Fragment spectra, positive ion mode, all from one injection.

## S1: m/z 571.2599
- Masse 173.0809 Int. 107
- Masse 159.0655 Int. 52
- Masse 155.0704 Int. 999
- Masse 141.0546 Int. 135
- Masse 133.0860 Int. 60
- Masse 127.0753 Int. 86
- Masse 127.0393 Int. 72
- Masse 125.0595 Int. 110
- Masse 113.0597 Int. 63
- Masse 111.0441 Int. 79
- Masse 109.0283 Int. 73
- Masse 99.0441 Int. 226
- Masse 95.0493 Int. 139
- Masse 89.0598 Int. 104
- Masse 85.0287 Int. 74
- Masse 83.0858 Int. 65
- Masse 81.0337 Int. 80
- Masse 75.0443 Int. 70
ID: Ion formula probably C24H43O15+. Estimated probability 0.82. RT = 5.8 min.
Annotated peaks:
- 75.0443 C3H7O2+
- 81.0337 C5H5O+
- 83.0858 C6H11+
- 85.0287 C4H5O2+
- 89.0598 C4H9O2+
- 95.0493 C6H7O+
- 99.0441 C5H7O2+
- 109.0283 C6H5O2+
- 111.0441 C6H7O2+
- 113.0597 C6H9O2+
- 125.0595 C7H9O2+
- 127.0393 C6H7O3+
- 127.0753 C7H11O2+
- 133.0860 C6H13O3+
- 141.0546 C7H9O3+
- 155.0704 C8H11O3+
- 159.0655 C7H11O4+
- 173.0809 C8H13O4+

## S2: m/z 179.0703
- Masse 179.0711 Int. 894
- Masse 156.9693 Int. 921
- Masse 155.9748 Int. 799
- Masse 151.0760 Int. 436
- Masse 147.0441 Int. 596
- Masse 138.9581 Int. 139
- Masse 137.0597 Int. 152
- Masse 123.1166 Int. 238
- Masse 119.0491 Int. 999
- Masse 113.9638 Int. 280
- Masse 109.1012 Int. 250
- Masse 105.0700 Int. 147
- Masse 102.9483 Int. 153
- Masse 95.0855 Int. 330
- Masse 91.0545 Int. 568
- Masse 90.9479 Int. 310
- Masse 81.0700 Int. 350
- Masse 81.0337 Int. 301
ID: The ion is C10H11O3+. Estimated probability 1.00. RT = 5.8 min.
Annotated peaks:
- 81.0337 C5H5O+ (loss of C5H6O2)
- 81.0700 C6H9+ (loss of C4H2O3)
- 91.0545 C7H7+ (loss of C3H4O3)
- 95.0855 C7H11+ (loss of C3O3)
- 105.0700 C8H9+ (loss of C2H2O3)
- 119.0491 C8H7O+ (loss of C2H4O2)
- 137.0597 C8H9O2+ (loss of C2H2O)
- 147.0441 C9H7O2+ (loss of CH4O)
- 151.0760 C9H11O2+ (loss of CO)
- 179.0711 C10H11O3+ (precursor)
Structure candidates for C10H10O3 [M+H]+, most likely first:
- Methyl 4-hydroxycinnamate, COC(=O)C=Cc1ccc(O)cc1, p=26%
- Coniferyl aldehyde, COc1cc(C=CC=O)ccc1O, p=4%
- methyl 4-oxo-3a,6a-dihydro-3H-pentalene-1-carboxylate, COC(=O)C1=CCC2C(=O)C=CC12, p=4%
- other, p=66%

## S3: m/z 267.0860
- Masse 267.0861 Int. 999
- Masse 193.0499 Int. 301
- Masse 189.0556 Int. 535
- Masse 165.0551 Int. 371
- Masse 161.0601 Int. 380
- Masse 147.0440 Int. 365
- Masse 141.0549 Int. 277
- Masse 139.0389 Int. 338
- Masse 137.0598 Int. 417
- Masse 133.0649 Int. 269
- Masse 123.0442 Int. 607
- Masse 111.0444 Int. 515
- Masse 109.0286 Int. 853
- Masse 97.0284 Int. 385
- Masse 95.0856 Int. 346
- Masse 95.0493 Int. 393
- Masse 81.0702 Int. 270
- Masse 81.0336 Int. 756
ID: Ion formula probably C13H15O6+. Estimated probability 0.63. RT = 5.8 min.
Annotated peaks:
- 81.0336 C5H5O+
- 81.0702 C6H9+
- 95.0493 C6H7O+
- 95.0856 C7H11+
- 97.0284 C5H5O2+
- 109.0286 C6H5O2+
- 111.0444 C6H7O2+
- 123.0442 C7H7O2+
- 133.0649 C9H9O+
- 137.0598 C8H9O2+
- 139.0389 C7H7O3+
- 141.0549 C7H9O3+
- 147.0440 C9H7O2+
- 161.0601 C10H9O2+
- 165.0551 C9H9O3+
- 189.0556 C11H9O3+ (loss of C2H6O3)
- 193.0499 C10H9O4+ (loss of C3H6O2)
- 267.0861 C13H15O6+ (precursor)

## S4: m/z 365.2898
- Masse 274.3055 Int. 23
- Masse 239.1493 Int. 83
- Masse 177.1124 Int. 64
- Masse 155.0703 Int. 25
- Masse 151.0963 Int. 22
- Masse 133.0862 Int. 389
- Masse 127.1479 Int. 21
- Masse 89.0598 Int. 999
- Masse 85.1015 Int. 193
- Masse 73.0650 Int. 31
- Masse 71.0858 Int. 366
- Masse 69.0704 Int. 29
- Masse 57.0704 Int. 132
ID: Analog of Laureth-5 (CCCCCCCCCCCCOCCOCCOCCOCCOCCO); mass difference -42.0470, -C3H6. That gives C19H40O6 ([M+H]+). Suggests C3H6 fewer (shorter chain). The scaffold is a hypothesis. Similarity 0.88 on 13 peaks. RT = 5.9 min.
Annotated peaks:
- 57.0704 C4H9+
- 69.0704 C5H9+
- 71.0858 C5H11+
- 73.0650 C4H9O+
- 85.1015 C6H13+
- 89.0598 C4H9O2+
- 127.1479 C9H19+
- 133.0862 C6H13O3+
- 151.0963 C6H15O4+
- 177.1124 C8H17O4+
- 239.1493 C10H23O6+

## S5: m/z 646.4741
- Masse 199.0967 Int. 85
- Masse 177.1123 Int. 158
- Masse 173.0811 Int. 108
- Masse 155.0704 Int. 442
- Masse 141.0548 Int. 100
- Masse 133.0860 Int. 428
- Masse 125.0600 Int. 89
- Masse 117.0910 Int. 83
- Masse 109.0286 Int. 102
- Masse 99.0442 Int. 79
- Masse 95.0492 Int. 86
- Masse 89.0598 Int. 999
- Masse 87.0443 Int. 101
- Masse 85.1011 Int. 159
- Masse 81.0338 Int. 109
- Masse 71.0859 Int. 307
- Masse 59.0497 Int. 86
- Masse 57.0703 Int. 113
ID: Likely formula C31H64O12 ([M+NH4]+, ion C31H68NO12+). Estimated probability 0.94. RT = 5.9 min.
Annotated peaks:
- 57.0703 C4H9+
- 59.0497 C3H7O+
- 71.0859 C5H11+
- 81.0338 C5H5O+
- 85.1011 C6H13+
- 87.0443 C4H7O2+
- 89.0598 C4H9O2+
- 95.0492 C6H7O+
- 99.0442 C5H7O2+
- 109.0286 C6H5O2+
- 117.0910 C6H13O2+
- 125.0600 C7H9O2+
- 133.0860 C6H13O3+
- 141.0548 C7H9O3+
- 155.0704 C8H11O3+
- 173.0811 C8H13O4+
- 177.1123 C8H17O4+
- 199.0967 C10H15O4+
Structure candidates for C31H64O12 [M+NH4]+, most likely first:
- CCCCCCCCCOCCOCCOCCOCCOCCOCCOCCOCCOCCOCCOCCO, p=45%
- other, p=55%

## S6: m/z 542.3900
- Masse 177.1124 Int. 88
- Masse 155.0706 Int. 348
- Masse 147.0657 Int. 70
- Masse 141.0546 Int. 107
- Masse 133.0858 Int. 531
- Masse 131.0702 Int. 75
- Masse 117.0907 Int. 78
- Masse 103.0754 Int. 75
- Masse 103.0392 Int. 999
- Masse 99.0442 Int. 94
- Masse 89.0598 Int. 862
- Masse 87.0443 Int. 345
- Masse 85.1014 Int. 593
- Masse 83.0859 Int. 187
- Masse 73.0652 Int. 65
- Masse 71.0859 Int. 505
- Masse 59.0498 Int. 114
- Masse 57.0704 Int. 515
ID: Likely formula C26H52O10 ([M+NH4]+, ion C26H56NO10+). Estimated probability 0.98. RT = 6.1 min.
Annotated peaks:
- 57.0704 C4H9+
- 59.0498 C3H7O+
- 71.0859 C5H11+
- 73.0652 C4H9O+
- 83.0859 C6H11+
- 85.1014 C6H13+
- 87.0443 C4H7O2+
- 89.0598 C4H9O2+
- 99.0442 C5H7O2+
- 103.0392 C4H7O3+
- 103.0754 C5H11O2+
- 117.0907 C6H13O2+
- 131.0702 C6H11O3+
- 133.0858 C6H13O3+
- 141.0546 C7H9O3+
- 147.0657 C6H11O4+
- 155.0706 C8H11O3+
- 177.1124 C8H17O4+
Structure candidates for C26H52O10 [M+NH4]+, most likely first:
- CCCCCCCCCCOCCOCCOCCOCCOCCOCCOCCOCC(=O)O, p=50%
- CCCCCCOCCOCCOCCOCCOCCOCCOCCOCC(=O)OC(C)(C)C, p=18%
- other, p=32%

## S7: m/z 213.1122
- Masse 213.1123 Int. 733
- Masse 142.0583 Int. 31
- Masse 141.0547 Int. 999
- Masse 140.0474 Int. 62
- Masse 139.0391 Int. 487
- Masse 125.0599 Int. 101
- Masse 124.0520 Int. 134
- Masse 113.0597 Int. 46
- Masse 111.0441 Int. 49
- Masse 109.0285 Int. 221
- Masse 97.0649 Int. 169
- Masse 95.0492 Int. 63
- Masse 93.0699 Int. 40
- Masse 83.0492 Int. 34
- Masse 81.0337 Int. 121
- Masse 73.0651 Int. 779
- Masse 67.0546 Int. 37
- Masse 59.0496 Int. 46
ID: The ion is C11H17O4+. Estimated probability 0.99. RT = 6.2 min.
Annotated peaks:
- 59.0496 C3H7O+
- 73.0651 C4H9O+
- 81.0337 C5H5O+
- 93.0699 C7H9+
- 95.0492 C6H7O+
- 97.0649 C6H9O+
- 109.0285 C6H5O2+
- 111.0441 C6H7O2+
- 113.0597 C6H9O2+
- 124.0520 C7H8O2+•
- 125.0599 C7H9O2+ (loss of C4H8O2)
- 139.0391 C7H7O3+ (loss of C4H10O)
- 141.0547 C7H9O3+ (loss of C4H8O)
- 213.1123 C11H17O4+ (precursor)

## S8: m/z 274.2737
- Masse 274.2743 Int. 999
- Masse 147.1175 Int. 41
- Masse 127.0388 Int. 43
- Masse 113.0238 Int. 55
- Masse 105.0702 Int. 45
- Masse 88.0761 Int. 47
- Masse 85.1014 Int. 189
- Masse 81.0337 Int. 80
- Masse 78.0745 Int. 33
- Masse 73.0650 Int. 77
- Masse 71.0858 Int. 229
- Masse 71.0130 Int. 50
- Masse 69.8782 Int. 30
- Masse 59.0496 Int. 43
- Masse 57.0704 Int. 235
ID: The ion is C16H36NO2+. Estimated probability 0.92. RT = 6.2 min.
Annotated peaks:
- 57.0704 C4H9+
- 59.0496 C3H7O+
- 71.0858 C5H11+
- 73.0650 C4H9O+
- 85.1014 C6H13+
- 274.2743 C16H36NO2+ (precursor)

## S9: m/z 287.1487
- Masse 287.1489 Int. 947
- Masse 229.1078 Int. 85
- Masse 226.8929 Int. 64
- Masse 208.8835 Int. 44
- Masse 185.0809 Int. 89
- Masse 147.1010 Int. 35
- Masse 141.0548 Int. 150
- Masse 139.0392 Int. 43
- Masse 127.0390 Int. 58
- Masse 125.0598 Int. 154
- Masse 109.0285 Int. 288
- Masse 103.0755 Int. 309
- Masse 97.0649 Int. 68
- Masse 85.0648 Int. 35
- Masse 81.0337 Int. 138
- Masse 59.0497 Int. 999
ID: Formula C14H22O6 ([M+H]+), rings plus double bonds: 4. No structure assigned. RT = 6.3 min.
Annotated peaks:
- 59.0497 C3H7O+
- 81.0337 C5H5O+
- 97.0649 C6H9O+
- 103.0755 C5H11O2+
- 109.0285 C6H5O2+
- 125.0598 C7H9O2+
- 127.0390 C6H7O3+
- 139.0392 C7H7O3+
- 141.0548 C7H9O3+
- 185.0809 C9H13O4+
- 229.1078 C11H17O5+ (loss of C3H6O)
- 287.1489 C14H23O6+ (precursor)

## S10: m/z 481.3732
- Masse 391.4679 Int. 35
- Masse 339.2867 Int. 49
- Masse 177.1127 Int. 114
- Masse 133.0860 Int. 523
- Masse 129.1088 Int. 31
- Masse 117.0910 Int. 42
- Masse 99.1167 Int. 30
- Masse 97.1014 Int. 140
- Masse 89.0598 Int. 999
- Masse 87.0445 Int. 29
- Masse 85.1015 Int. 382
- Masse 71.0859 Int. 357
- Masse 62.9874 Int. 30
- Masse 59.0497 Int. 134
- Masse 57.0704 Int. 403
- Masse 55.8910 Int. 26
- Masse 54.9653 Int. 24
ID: Likely formula C25H52O8 ([M+H]+, ion C25H53O8+). Estimated probability 0.95. RT = 6.4 min.
Annotated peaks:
- 57.0704 C4H9+
- 59.0497 C3H7O+
- 71.0859 C5H11+
- 85.1015 C6H13+
- 89.0598 C4H9O2+
- 97.1014 C7H13+
- 117.0910 C6H13O2+
- 133.0860 C6H13O3+
- 177.1127 C8H17O4+
Structure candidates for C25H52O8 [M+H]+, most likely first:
- CCCCCCCCCCCOCCOCCOCCOCCOCCOCCOCCO, p=30%
- other, p=70%

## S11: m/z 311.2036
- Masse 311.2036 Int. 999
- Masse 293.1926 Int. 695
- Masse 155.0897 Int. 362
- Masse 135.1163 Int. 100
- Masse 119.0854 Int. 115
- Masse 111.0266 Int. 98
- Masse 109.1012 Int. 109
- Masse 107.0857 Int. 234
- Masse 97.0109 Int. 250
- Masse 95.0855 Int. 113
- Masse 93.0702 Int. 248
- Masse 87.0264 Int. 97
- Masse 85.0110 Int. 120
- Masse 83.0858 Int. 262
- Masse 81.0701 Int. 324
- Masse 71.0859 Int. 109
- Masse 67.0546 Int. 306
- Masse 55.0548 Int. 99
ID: Ion formula probably C18H31O2S+. Estimated probability 0.61. RT = 6.4 min.
Annotated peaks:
- 55.0548 C4H7+
- 67.0546 C5H7+
- 71.0859 C5H11+
- 81.0701 C6H9+
- 83.0858 C6H11+
- 85.0110 C4H5S+
- 87.0264 C4H7S+
- 93.0702 C7H9+
- 95.0855 C7H11+
- 97.0109 C5H5S+
- 107.0857 C8H11+
- 109.1012 C8H13+
- 111.0266 C6H7S+
- 119.0854 C9H11+
- 135.1163 C10H15+
- 155.0897 C9H15S+
- 293.1926 C18H29OS+ (loss of H2O)
- 311.2036 C18H31O2S+ (precursor)

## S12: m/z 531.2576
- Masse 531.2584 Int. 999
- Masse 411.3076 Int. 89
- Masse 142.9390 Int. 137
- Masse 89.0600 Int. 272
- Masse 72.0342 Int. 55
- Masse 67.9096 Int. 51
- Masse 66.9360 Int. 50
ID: No annotation. RT = 6.6 min

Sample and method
Source: Homo sapiens
Mass spectrometer: Q Exactive
Study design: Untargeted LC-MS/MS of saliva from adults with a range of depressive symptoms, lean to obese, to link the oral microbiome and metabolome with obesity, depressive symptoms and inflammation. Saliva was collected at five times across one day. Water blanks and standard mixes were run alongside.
Sample: time: waking; material: saliva; extract: 80% methanol
Title: SEED - Saliva Dataset
